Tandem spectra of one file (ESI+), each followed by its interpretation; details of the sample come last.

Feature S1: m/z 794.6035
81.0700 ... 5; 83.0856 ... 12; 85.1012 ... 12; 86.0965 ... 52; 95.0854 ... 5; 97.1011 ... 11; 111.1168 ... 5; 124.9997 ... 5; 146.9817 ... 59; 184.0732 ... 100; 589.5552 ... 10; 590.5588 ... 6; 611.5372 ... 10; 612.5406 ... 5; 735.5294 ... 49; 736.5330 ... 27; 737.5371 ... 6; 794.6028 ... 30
The ion is C44H86NNaO7P+. Class: Glycerophospholipids. (p = 0.93). RT = 466 s.
Assigned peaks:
  m/z 81.0700 C6H9+
  m/z 83.0856 C6H11+
  m/z 85.1012 C6H13+
  m/z 86.0965 C5H12N+
  m/z 95.0854 C7H11+
  m/z 97.1011 C7H13+
  m/z 111.1168 C8H15+
  m/z 146.9817 C2H5NaO4P+
  m/z 735.5294 C41H77NaO7P+ (C3H9N lost)
  m/z 794.6028 precursor

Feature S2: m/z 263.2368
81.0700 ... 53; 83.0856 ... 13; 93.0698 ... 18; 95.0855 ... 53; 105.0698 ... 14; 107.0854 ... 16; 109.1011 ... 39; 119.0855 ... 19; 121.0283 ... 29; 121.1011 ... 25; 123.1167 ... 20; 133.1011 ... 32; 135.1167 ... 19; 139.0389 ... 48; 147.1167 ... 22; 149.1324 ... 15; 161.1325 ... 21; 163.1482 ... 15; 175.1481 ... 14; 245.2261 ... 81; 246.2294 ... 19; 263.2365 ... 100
The ion is C18H31O+. Class: Fatty Acyls. (p = 1.00). RT = 452 s.
Assigned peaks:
  m/z 81.0700 C6H9+
  m/z 83.0856 C6H11+
  m/z 93.0698 C7H9+
  m/z 95.0855 C7H11+
  m/z 105.0698 C8H9+
  m/z 107.0854 C8H11+
  m/z 109.1011 C8H13+
  m/z 119.0855 C9H11+
  m/z 133.1011 C10H13+
  m/z 135.1167 C10H15+
  m/z 147.1167 C11H15+
  m/z 149.1324 C11H17+
  m/z 161.1325 C12H17+
  m/z 163.1482 C12H19+
  m/z 175.1481 C13H19+ (C5H12O lost)
  m/z 245.2261 C18H29+ (H2O lost)
  m/z 263.2365 precursor

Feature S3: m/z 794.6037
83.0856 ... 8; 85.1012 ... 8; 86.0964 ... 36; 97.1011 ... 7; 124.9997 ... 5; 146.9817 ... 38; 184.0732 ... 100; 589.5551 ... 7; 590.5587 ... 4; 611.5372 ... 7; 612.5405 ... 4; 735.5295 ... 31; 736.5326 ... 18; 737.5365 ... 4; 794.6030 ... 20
The ion is C44H86NNaO7P+. Class: Glycerophospholipids. (p = 0.93). RT = 460 s.
Assigned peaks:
  m/z 83.0856 C6H11+
  m/z 85.1012 C6H13+
  m/z 86.0964 C5H12N+
  m/z 97.1011 C7H13+
  m/z 146.9817 C2H5NaO4P+
  m/z 735.5295 C41H77NaO7P+ (C3H9N lost)
  m/z 794.6030 precursor

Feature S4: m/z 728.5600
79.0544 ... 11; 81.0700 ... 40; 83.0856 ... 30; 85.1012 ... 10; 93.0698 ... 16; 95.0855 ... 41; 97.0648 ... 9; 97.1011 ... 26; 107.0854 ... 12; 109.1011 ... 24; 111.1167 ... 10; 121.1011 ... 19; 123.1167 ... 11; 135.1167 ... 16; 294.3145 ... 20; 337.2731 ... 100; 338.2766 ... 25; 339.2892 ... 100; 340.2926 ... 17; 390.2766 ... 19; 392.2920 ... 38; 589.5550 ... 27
C41H79NO7P+; most likely C41H78NO7P as [M+H]+. No structure assigned. Class: Glycerophospholipids. (p = 0.91). RT = 451 s.
Assigned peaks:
  m/z 79.0544 C6H7+
  m/z 81.0700 C6H9+
  m/z 83.0856 C6H11+
  m/z 85.1012 C6H13+
  m/z 93.0698 C7H9+
  m/z 95.0855 C7H11+
  m/z 97.0648 C6H9O+
  m/z 97.1011 C7H13+
  m/z 107.0854 C8H11+
  m/z 109.1011 C8H13+
  m/z 111.1167 C8H15+
  m/z 135.1167 C10H15+
  m/z 294.3145 C20H40N+
  m/z 337.2731 C21H37O3+
  m/z 339.2892 C21H39O3+
  m/z 392.2920 C20H43NO4P+
  m/z 589.5550 C39H73O3+

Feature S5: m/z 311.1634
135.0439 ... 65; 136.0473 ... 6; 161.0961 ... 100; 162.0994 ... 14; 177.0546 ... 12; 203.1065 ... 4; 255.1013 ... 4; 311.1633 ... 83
C20H22O3, seen as [M+H]+. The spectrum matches Avobenzone, COc1ccc(C(=O)CC(=O)c2ccc(C(C)(C)C)cc2)cc1 (MSI level 2). (Linear 1,3-diarylpropanoids). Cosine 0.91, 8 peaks. RT = 459 s.
Assigned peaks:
  m/z 135.0439 C8H7O2+ methylenedioxybenzyl or methoxybenzoyl
  m/z 161.0961 C11H13O+
  m/z 177.0546 C10H9O3+
  m/z 203.1065 C13H15O2+
  m/z 255.1013 C16H15O3+ (C4H8 lost)
  m/z 311.1633 precursor

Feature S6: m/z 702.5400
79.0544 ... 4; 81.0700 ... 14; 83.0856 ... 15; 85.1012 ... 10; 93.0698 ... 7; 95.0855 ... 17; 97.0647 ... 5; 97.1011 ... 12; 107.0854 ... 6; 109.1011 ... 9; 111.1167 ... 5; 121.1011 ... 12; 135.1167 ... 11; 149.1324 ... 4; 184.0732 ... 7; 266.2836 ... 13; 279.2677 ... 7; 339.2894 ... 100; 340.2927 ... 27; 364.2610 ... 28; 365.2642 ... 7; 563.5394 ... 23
The ion is C39H77NO7P+. Class: Glycerophospholipids. (p = 1.00). RT = 444 s.
Assigned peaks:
  m/z 79.0544 C6H7+
  m/z 81.0700 C6H9+
  m/z 83.0856 C6H11+
  m/z 85.1012 C6H13+
  m/z 93.0698 C7H9+
  m/z 95.0855 C7H11+
  m/z 97.0647 C6H9O+
  m/z 97.1011 C7H13+
  m/z 107.0854 C8H11+
  m/z 109.1011 C8H13+
  m/z 111.1167 C8H15+
  m/z 135.1167 C10H15+
  m/z 184.0732 C5H15NO4P+
  m/z 266.2836 C18H36N+
  m/z 279.2677 C19H35O+
  m/z 339.2894 C21H39O3+
  m/z 364.2610 C18H39NO4P+
  m/z 563.5394 C37H71O3+

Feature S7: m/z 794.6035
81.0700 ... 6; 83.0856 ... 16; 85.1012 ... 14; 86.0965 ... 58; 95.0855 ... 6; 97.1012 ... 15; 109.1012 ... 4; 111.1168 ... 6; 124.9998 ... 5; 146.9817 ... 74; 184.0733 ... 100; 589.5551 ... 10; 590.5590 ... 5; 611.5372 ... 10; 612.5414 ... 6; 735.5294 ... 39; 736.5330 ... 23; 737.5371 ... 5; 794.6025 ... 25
The ion is C44H86NNaO7P+. Class: Glycerophospholipids. (p = 0.93). RT = 471 s.
Assigned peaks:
  m/z 81.0700 C6H9+
  m/z 83.0856 C6H11+
  m/z 85.1012 C6H13+
  m/z 86.0965 C5H12N+
  m/z 95.0855 C7H11+
  m/z 97.1012 C7H13+
  m/z 111.1168 C8H15+
  m/z 146.9817 C2H5NaO4P+
  m/z 735.5294 C41H77NaO7P+ (C3H9N lost)
  m/z 794.6025 precursor

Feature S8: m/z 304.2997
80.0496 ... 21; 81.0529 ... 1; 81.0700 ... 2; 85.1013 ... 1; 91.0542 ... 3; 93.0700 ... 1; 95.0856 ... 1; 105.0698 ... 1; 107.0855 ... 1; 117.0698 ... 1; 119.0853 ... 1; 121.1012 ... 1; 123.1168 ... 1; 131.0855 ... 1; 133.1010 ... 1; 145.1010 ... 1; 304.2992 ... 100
[M]+ of C21H38N: Cetylpyridinium, CCCCCCCCCCCCCCCC[n+]1ccccc1, or an isomer much like it. Class: Pyridines and derivatives. (p = 0.91). RT = 466 s.
Ranked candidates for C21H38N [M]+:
  Cetylpyridinium, CCCCCCCCCCCCCCCC[n+]1ccccc1, p=0.91
  not listed, p=0.09
Assigned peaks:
  m/z 80.0496 C5H6N+
  m/z 81.0700 C6H9+
  m/z 85.1013 C6H13+
  m/z 91.0542 C7H7+
  m/z 93.0700 C7H9+
  m/z 95.0856 C7H11+
  m/z 105.0698 C8H9+
  m/z 117.0698 C9H9+
  m/z 119.0853 C9H11+
  m/z 131.0855 C10H11+
  m/z 145.1010 C11H13+
  m/z 304.2992 precursor

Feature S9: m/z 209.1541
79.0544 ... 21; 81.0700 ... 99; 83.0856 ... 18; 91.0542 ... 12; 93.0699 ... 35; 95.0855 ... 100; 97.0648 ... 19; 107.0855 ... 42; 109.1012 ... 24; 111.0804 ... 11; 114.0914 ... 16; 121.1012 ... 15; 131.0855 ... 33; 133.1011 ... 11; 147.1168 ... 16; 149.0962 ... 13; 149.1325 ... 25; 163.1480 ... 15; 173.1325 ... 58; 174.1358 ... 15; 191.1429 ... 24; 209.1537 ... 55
The ion is C13H21O2+. (p = 1.00). RT = 465 s.
Assigned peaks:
  m/z 79.0544 C6H7+
  m/z 81.0700 C6H9+
  m/z 83.0856 C6H11+
  m/z 91.0542 C7H7+
  m/z 93.0699 C7H9+
  m/z 95.0855 C7H11+
  m/z 97.0648 C6H9O+
  m/z 107.0855 C8H11+
  m/z 109.1012 C8H13+
  m/z 111.0804 C7H11O+ (C6H10O lost)
  m/z 131.0855 C10H11+ (C3H10O2 lost)
  m/z 133.1011 C10H13+ (C3H8O2 lost)
  m/z 147.1168 C11H15+ (C2H6O2 lost)
  m/z 149.0962 C10H13O+ (C3H8O lost)
  m/z 149.1325 C11H17+ (C2H4O2 lost)
  m/z 163.1480 C12H19+ (CH2O2 lost)
  m/z 173.1325 C13H17+ (2 H2O lost)
  m/z 191.1429 C13H19O+ (H2O lost)
  m/z 209.1537 precursor

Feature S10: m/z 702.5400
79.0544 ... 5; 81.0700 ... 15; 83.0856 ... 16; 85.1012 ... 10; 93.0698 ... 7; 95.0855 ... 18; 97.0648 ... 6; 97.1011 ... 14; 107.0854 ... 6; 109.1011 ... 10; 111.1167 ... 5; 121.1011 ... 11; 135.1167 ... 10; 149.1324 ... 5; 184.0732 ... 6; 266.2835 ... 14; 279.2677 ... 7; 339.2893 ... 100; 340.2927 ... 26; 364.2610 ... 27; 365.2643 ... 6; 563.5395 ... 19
The ion is C39H77NO7P+. Class: Glycerophospholipids. (p = 1.00). RT = 462 s.
Assigned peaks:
  m/z 79.0544 C6H7+
  m/z 81.0700 C6H9+
  m/z 83.0856 C6H11+
  m/z 85.1012 C6H13+
  m/z 93.0698 C7H9+
  m/z 95.0855 C7H11+
  m/z 97.0648 C6H9O+
  m/z 97.1011 C7H13+
  m/z 107.0854 C8H11+
  m/z 109.1011 C8H13+
  m/z 111.1167 C8H15+
  m/z 135.1167 C10H15+
  m/z 149.1324 C11H17+
  m/z 184.0732 C5H15NO4P+
  m/z 266.2835 C18H36N+
  m/z 279.2677 C19H35O+
  m/z 339.2893 C21H39O3+
  m/z 563.5395 C37H71O3+

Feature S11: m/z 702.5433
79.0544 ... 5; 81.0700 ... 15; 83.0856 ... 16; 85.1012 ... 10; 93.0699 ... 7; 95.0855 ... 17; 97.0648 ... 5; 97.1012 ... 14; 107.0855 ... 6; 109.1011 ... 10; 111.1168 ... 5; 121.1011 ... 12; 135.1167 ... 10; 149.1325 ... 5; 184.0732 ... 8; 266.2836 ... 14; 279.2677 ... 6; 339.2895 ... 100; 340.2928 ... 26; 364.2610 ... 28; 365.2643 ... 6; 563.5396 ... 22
The ion is C39H77NO7P+. (p = 1.00). RT = 456 s.
Assigned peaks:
  m/z 79.0544 C6H7+
  m/z 81.0700 C6H9+
  m/z 83.0856 C6H11+
  m/z 85.1012 C6H13+
  m/z 93.0699 C7H9+
  m/z 95.0855 C7H11+
  m/z 97.0648 C6H9O+
  m/z 97.1012 C7H13+
  m/z 107.0855 C8H11+
  m/z 109.1011 C8H13+
  m/z 111.1168 C8H15+
  m/z 135.1167 C10H15+
  m/z 149.1325 C11H17+
  m/z 184.0732 C5H15NO4P+
  m/z 266.2836 C18H36N+
  m/z 279.2677 C19H35O+
  m/z 339.2895 C21H39O3+
  m/z 364.2610 C18H39NO4P+
  m/z 563.5396 C37H71O3+

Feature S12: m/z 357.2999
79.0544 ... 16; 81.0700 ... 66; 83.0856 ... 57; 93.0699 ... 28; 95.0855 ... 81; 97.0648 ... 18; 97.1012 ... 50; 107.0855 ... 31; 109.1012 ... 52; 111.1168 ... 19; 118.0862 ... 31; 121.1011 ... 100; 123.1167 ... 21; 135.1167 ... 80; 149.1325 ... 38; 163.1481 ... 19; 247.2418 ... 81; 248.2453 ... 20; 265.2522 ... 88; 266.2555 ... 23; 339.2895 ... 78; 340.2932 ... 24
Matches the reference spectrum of MG 18:1: C21H40O4, ion [M+H]+. The chain is known only by its carbons and double bonds. (monoacylglycerol). RT = 446 s.
Assigned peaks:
  m/z 81.0700 C6H9+
  m/z 83.0856 C6H11+
  m/z 93.0699 C7H9+
  m/z 95.0855 C7H11+
  m/z 97.0648 C6H9O+
  m/z 97.1012 C7H13+
  m/z 107.0855 C8H11+
  m/z 109.1012 C8H13+
  m/z 111.1168 C8H15+
  m/z 135.1167 C10H15+
  m/z 149.1325 C11H17+
  m/z 163.1481 C12H19+
  m/z 247.2418 C18H31+
  m/z 265.2522 C18H33O+ (C3H8O3 lost)
  m/z 339.2895 C21H39O3+ (H2O lost)

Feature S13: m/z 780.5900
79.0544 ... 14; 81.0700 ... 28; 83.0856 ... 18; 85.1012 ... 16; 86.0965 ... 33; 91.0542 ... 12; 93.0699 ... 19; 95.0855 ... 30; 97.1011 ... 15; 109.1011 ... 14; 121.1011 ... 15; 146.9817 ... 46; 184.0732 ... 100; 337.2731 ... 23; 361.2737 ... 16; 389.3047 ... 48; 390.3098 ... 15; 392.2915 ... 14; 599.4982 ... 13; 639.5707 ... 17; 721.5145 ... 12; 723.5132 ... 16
The ion is C45H83NO7P+. (p = 0.98). RT = 447 s.
Assigned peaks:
  m/z 79.0544 C6H7+
  m/z 81.0700 C6H9+
  m/z 83.0856 C6H11+
  m/z 85.1012 C6H13+
  m/z 86.0965 C5H12N+
  m/z 91.0542 C7H7+
  m/z 93.0699 C7H9+
  m/z 95.0855 C7H11+
  m/z 97.1011 C7H13+
  m/z 109.1011 C8H13+
  m/z 184.0732 C5H15NO4P+
  m/z 337.2731 C21H37O3+
  m/z 361.2737 C23H37O3+
  m/z 389.3047 C25H41O3+
  m/z 392.2915 C20H43NO4P+
  m/z 639.5707 C43H75O3+
  m/z 721.5145 C42H74O7P+ (C3H9N lost)

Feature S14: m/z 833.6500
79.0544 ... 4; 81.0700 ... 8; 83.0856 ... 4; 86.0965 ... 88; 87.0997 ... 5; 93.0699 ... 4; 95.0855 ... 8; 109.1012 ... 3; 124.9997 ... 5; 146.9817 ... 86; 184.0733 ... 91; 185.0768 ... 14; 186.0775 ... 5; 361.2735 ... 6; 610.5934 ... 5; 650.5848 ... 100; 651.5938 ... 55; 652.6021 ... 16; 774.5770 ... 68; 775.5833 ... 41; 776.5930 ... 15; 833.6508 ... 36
The ion is C47H91N2NaO6P+. (p = 0.99). RT = 465 s.
Assigned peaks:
  m/z 79.0544 C6H7+
  m/z 81.0700 C6H9+
  m/z 83.0856 C6H11+
  m/z 86.0965 C5H12N+
  m/z 95.0855 C7H11+
  m/z 146.9817 C2H5NaO4P+
  m/z 774.5770 C44H82NNaO6P+ (C3H9N lost)
  m/z 775.5833 C44H83NNaO6P+•
  m/z 776.5930 C44H84NNaO6P+ (C3H7N lost)
  m/z 833.6508 precursor

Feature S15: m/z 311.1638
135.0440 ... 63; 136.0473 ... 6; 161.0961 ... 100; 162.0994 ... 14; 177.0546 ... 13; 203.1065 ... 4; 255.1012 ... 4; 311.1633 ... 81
Neutral formula C20H22O3 ([M+H]+); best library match Avobenzone, SMILES COc1ccc(C(=O)CC(=O)c2ccc(C(C)(C)C)cc2)cc1. Compound class: Phenylpropanoids and polyketides / Linear 1,3-diarylpropanoids. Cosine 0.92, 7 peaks. RT = 470 s.
Assigned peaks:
  m/z 135.0440 C8H7O2+ methylenedioxybenzyl or methoxybenzoyl
  m/z 161.0961 C11H13O+
  m/z 177.0546 C10H9O3+
  m/z 203.1065 C13H15O2+
  m/z 255.1012 C16H15O3+ (C4H8 lost)
  m/z 311.1633 precursor

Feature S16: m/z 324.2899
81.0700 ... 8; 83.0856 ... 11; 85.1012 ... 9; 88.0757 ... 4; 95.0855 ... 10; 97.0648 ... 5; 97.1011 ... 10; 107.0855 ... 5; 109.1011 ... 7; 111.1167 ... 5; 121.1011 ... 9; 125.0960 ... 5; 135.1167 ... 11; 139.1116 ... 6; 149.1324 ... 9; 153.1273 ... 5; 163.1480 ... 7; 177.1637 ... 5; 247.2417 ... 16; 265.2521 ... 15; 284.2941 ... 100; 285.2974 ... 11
The ion is C20H38NO2+. (p = 0.96). RT = 471 s.
Assigned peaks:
  m/z 81.0700 C6H9+
  m/z 83.0856 C6H11+
  m/z 85.1012 C6H13+
  m/z 88.0757 C4H10NO+
  m/z 95.0855 C7H11+
  m/z 97.0648 C6H9O+
  m/z 97.1011 C7H13+
  m/z 107.0855 C8H11+
  m/z 109.1011 C8H13+
  m/z 111.1167 C8H15+
  m/z 125.0960 C8H13O+
  m/z 135.1167 C10H15+
  m/z 139.1116 C9H15O+
  m/z 149.1324 C11H17+
  m/z 153.1273 C10H17O+
  m/z 163.1480 C12H19+
  m/z 177.1637 C13H21+
  m/z 247.2417 C18H31+ (C2H7NO2 lost)
  m/z 265.2521 C18H33O+ (C2H5NO lost)

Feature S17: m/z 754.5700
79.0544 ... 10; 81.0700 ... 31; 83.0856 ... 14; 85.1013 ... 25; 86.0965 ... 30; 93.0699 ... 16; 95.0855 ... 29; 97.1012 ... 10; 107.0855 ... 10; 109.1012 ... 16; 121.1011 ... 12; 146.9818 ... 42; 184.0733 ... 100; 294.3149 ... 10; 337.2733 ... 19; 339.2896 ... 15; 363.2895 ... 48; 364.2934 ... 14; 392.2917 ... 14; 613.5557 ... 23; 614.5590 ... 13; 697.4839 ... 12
The ion is C43H81NO7P+. Class: Glycerophospholipids. (p = 0.99). RT = 451 s.
Assigned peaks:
  m/z 79.0544 C6H7+
  m/z 81.0700 C6H9+
  m/z 83.0856 C6H11+
  m/z 85.1013 C6H13+
  m/z 86.0965 C5H12N+
  m/z 93.0699 C7H9+
  m/z 95.0855 C7H11+
  m/z 97.1012 C7H13+
  m/z 107.0855 C8H11+
  m/z 109.1012 C8H13+
  m/z 184.0733 C5H15NO4P+
  m/z 294.3149 C20H40N+
  m/z 337.2733 C21H37O3+
  m/z 339.2896 C21H39O3+
  m/z 363.2895 C23H39O3+
  m/z 392.2917 C20H43NO4P+
  m/z 613.5557 C41H73O3+

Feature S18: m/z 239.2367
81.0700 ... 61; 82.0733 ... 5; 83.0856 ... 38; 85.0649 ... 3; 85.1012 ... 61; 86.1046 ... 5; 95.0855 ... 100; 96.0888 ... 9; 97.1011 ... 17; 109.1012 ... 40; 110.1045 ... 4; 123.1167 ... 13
The ion is C16H31O+. Class: Fatty Acyls. (p = 1.00). RT = 463 s.
Assigned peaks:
  m/z 81.0700 C6H9+
  m/z 83.0856 C6H11+
  m/z 85.1012 C6H13+
  m/z 95.0855 C7H11+
  m/z 97.1011 C7H13+
  m/z 109.1012 C8H13+

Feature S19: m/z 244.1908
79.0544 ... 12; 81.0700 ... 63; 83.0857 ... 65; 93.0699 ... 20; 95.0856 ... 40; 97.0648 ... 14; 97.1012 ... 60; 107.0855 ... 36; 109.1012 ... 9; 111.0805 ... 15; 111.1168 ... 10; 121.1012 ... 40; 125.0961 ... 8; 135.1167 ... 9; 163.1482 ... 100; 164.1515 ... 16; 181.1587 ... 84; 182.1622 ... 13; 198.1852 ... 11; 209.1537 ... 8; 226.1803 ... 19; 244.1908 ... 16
The ion is C13H26NO3+. (p = 1.00). RT = 466 s.
Assigned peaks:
  m/z 79.0544 C6H7+
  m/z 81.0700 C6H9+
  m/z 83.0857 C6H11+
  m/z 93.0699 C7H9+
  m/z 95.0856 C7H11+
  m/z 97.0648 C6H9O+
  m/z 97.1012 C7H13+
  m/z 107.0855 C8H11+
  m/z 109.1012 C8H13+
  m/z 111.0805 C7H11O+
  m/z 111.1168 C8H15+
  m/z 125.0961 C8H13O+
  m/z 135.1167 C10H15+
  m/z 163.1482 C12H19+ (CH7NO3 lost)
  m/z 181.1587 C12H21O+ (CH5NO2 lost)
  m/z 198.1852 C12H24NO+ (CH2O2 lost)
  m/z 209.1537 C13H21O2+ (H2O + NH3 lost)
  m/z 226.1803 C13H24NO2+ (H2O lost)
  m/z 244.1908 precursor

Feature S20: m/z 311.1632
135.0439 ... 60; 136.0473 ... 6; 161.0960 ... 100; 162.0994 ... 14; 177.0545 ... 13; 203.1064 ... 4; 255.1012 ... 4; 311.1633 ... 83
Putatively Avobenzone (C20H22O3, [M+H]+): c1(C(C)(C)C)ccc(C(=O)CC(=O)c2ccc(OC)cc2)cc1. Belongs to Phenylpropanoids and polyketides > Linear 1,3-diarylpropanoids. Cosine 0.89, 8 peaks. RT = 453 s.
Assigned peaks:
  m/z 135.0439 C8H7O2+ methylenedioxybenzyl or methoxybenzoyl
  m/z 161.0960 C11H13O+
  m/z 177.0545 C10H9O3+
  m/z 203.1064 C13H15O2+
  m/z 255.1012 C16H15O3+ (C4H8 lost)
  m/z 311.1633 precursor

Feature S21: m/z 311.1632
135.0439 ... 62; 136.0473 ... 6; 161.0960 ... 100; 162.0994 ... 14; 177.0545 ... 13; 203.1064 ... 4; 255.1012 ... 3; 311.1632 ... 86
[M+H]+, C20H22O3, COc1ccc(C(=O)CC(=O)c2ccc(C(C)(C)C)cc2)cc1, Avobenzone [level 2]. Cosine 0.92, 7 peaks. RT = 448 s.
Assigned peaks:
  m/z 135.0439 C8H7O2+ methylenedioxybenzyl or methoxybenzoyl
  m/z 161.0960 C11H13O+
  m/z 177.0545 C10H9O3+
  m/z 203.1064 C13H15O2+
  m/z 255.1012 C16H15O3+ (C4H8 lost)
  m/z 311.1632 precursor

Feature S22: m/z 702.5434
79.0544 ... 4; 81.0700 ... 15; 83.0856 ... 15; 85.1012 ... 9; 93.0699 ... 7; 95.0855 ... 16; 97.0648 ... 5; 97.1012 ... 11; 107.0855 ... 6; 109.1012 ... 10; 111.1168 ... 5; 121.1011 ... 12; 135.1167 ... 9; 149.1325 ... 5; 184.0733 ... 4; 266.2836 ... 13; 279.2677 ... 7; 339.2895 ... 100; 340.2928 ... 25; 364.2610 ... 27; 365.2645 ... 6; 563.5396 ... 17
The ion is C39H77NO7P+. Class: Glycerophospholipids. (p = 1.00). RT = 467 s.
Assigned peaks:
  m/z 79.0544 C6H7+
  m/z 81.0700 C6H9+
  m/z 83.0856 C6H11+
  m/z 85.1012 C6H13+
  m/z 93.0699 C7H9+
  m/z 95.0855 C7H11+
  m/z 97.0648 C6H9O+
  m/z 97.1012 C7H13+
  m/z 107.0855 C8H11+
  m/z 109.1012 C8H13+
  m/z 111.1168 C8H15+
  m/z 135.1167 C10H15+
  m/z 149.1325 C11H17+
  m/z 184.0733 C5H15NO4P+
  m/z 266.2836 C18H36N+
  m/z 279.2677 C19H35O+
  m/z 339.2895 C21H39O3+
  m/z 563.5396 C37H71O3+

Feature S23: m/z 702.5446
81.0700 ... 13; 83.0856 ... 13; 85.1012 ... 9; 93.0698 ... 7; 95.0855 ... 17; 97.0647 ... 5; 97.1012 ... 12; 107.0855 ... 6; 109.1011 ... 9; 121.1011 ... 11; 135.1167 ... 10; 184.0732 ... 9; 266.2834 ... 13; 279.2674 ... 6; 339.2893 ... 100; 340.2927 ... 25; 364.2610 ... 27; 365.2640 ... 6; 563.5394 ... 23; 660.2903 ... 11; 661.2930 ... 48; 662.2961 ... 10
The ion is C39H77NO7P+. (p = 1.00). RT = 450 s.
Assigned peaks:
  m/z 81.0700 C6H9+
  m/z 83.0856 C6H11+
  m/z 85.1012 C6H13+
  m/z 93.0698 C7H9+
  m/z 95.0855 C7H11+
  m/z 97.0647 C6H9O+
  m/z 97.1012 C7H13+
  m/z 107.0855 C8H11+
  m/z 109.1011 C8H13+
  m/z 135.1167 C10H15+
  m/z 184.0732 C5H15NO4P+
  m/z 266.2834 C18H36N+
  m/z 279.2674 C19H35O+
  m/z 339.2893 C21H39O3+
  m/z 364.2610 C18H39NO4P+
  m/z 563.5394 C37H71O3+

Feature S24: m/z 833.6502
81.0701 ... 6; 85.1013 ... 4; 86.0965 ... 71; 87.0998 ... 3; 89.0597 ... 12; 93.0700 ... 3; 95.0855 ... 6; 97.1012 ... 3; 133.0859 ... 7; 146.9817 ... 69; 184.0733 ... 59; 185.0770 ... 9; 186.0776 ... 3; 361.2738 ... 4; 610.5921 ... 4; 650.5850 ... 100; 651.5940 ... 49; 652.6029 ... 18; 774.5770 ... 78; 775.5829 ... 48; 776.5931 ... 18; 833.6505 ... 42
C47H91N2NaO6P+; most likely C47H91N2O6P as [M+Na]+. No structure assigned. Class: Sphingolipids. (p = 0.95). RT = 471 s.
Assigned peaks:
  m/z 81.0701 C6H9+
  m/z 85.1013 C6H13+
  m/z 86.0965 C5H12N+
  m/z 95.0855 C7H11+
  m/z 146.9817 C2H5NaO4P+
  m/z 774.5770 C44H82NNaO6P+ (C3H9N lost)
  m/z 775.5829 C44H83NNaO6P+•
  m/z 776.5931 C44H84NNaO6P+ (C3H7N lost)
  m/z 833.6505 precursor

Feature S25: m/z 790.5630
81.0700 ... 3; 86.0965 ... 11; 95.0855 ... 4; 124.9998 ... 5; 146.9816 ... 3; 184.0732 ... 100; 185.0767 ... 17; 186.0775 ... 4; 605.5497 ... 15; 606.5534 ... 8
C42H81NO10P+; most likely C42H80NO10P as [M+H]+. No structure assigned. Class: Glycerophospholipids. (p = 0.91). RT = 453 s.
Assigned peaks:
  m/z 86.0965 C5H12N+
  m/z 95.0855 C7H11+
  m/z 124.9998 C2H6O4P+
  m/z 184.0732 C5H15NO4P+
  m/z 605.5497 C39H73O4+

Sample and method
Listed for the study as a whole: Homo sapiens, Propionibacterium acnes
MS platform: Q Exactive
Study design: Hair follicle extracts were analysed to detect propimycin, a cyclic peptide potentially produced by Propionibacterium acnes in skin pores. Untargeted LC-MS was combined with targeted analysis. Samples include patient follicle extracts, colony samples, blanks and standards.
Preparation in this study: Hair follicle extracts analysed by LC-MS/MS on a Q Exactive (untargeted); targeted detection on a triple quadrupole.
Dataset: hair follicles propimycin detection
Keywords: skin, hair follicles, antibiotics, propimycin, cyclic peptide
